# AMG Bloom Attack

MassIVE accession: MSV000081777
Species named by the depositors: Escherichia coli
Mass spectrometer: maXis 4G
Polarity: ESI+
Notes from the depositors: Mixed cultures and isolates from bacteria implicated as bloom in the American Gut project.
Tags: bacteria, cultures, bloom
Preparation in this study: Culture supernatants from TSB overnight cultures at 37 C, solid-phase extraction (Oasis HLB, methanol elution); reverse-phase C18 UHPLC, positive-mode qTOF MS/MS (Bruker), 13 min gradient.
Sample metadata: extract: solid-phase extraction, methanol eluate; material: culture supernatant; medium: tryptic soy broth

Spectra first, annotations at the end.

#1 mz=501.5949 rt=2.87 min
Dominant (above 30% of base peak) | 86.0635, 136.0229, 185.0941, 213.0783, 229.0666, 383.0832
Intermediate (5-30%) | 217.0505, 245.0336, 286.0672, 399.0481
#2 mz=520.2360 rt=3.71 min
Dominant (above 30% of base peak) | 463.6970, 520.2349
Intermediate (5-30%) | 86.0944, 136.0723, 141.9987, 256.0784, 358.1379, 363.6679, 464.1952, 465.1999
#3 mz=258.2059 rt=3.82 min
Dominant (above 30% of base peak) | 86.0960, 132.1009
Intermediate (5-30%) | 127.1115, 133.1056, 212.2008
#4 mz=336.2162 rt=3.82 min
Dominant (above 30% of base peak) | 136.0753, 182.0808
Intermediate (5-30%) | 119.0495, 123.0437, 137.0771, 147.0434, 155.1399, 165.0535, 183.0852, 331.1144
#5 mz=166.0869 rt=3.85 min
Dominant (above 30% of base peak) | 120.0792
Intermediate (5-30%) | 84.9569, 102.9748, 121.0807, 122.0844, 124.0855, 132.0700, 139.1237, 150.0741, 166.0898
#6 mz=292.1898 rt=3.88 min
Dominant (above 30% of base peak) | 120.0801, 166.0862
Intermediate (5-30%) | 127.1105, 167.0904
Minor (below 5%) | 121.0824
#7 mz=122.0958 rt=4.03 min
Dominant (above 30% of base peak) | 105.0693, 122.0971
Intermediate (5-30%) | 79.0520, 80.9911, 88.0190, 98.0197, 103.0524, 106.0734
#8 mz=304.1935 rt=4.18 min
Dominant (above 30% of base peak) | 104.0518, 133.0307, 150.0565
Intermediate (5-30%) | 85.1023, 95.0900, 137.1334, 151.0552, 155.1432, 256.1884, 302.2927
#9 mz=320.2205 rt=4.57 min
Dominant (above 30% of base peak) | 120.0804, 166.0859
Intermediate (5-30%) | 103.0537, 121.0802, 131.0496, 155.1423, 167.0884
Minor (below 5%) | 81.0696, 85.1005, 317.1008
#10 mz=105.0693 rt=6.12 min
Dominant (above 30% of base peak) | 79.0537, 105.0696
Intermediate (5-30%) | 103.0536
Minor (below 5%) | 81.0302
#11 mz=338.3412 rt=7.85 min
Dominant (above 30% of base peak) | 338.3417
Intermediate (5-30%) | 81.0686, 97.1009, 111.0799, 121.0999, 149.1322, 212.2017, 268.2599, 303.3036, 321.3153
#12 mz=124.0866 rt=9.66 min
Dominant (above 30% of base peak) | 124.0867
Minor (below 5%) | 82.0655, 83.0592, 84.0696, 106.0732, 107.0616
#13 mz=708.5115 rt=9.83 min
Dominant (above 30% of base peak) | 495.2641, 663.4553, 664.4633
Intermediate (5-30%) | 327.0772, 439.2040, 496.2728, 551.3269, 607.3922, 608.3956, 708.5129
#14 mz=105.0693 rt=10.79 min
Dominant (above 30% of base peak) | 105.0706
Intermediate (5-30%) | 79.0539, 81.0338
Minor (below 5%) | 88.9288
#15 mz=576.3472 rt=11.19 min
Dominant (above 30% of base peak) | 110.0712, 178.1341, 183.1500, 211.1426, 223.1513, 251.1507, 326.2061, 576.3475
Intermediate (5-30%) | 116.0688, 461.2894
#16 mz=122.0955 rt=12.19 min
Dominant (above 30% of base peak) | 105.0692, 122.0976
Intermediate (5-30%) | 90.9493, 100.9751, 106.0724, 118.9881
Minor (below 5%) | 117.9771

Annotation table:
1 (501.5949): Unassigned.
2 (520.2360): Unassigned.
3 (258.2059): Ion C14H28NO3+, likely [M+H]+ of C14H27NO3; structure open.
Chance of each structure for C14H27NO3 [M+H]+: Leu-C8:0, CCCCCCCC(=O)NC(CC(C)C)C(=O)O 14% | 3-methyl-2-(octanoylamino)pentanoic acid, CCCCCCCC(=O)NC(C(=O)O)C(C)CC (in silico) 6% | none of these 80%
4 (336.2162): C19H29NO4, [M+H]+: C10:0 N-Acyl Tyrosine or an isomer (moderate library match). CCCCCCCCCC(=O)NC(Cc1ccc(O)cc1)C(=O)O
5 (166.0869): Composition C9H12NO2+; not identified further.
Chance of each structure: Cinnamic acid, O=C(O)C=Cc1ccccc1 as [M+NH4]+ 26% | Phenylalanine, NC(Cc1ccccc1)C(=O)O as [M+H]+ 7% | none of these 67%
6 (292.1898): Phe-C8:0, C17H25NO3, [M+H]+, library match (level 2). SMILES CCCCCCCC(=O)NC(Cc1ccccc1)C(=O)O
7 (122.0958): Composition C8H12N+; not identified further. (p = 1.00)
8 (304.1935): C15H29NO3S, [M+H]+: CCCCCCCCCC(=O)NC(CCSC)C(=O)O or an isomer (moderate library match).
9 (320.2205): [M+H]+, C19H29NO3, CCCCCCCCCC(=O)NC(Cc1ccccc1)C(=O)O, Phe-C10:0 [level 2]
10 (105.0693): Composition C8H9+; not identified further. (p = 0.92)
11 (338.3412): Ion C22H44NO+, likely [M+H]+ of C22H43NO; structure open. Class: Fatty Acyls.
12 (124.0866): Composition C6H10N3+; not identified further. (p = 1.00)
13 (708.5115): No annotation.
14 (105.0693): Composition C8H9+; not identified further. (p = 0.99)
15 (576.3472): Ion C28H46N7O6+, likely [M+H]+ of C28H45N7O6; structure open.
Chance of each structure for C28H45N7O6 [M+H]+: CC(C)CC(NC(=O)C1CCCN1C(=O)C(CC(C)C)NC(=O)C(N)Cc1cnc[nH]1)C(=O)N1CCCC1C(=O)O 13% | CCC(C)C(NC(=O)C1CCCN1C(=O)C(NC(=O)C(N)Cc1cnc[nH]1)C(C)CC)C(=O)N1CCCC1C(=O)O (in silico) 4% | CCC(C)C(NC(=O)C(N)Cc1cnc[nH]1)C(=O)N1CCCC1C(=O)NC(CC(C)C)C(=O)N1CCCC1C(=O)O (in silico) 3% | none of these 80%
16 (122.0955): Composition C8H12N+; not identified further. (p = 0.92)
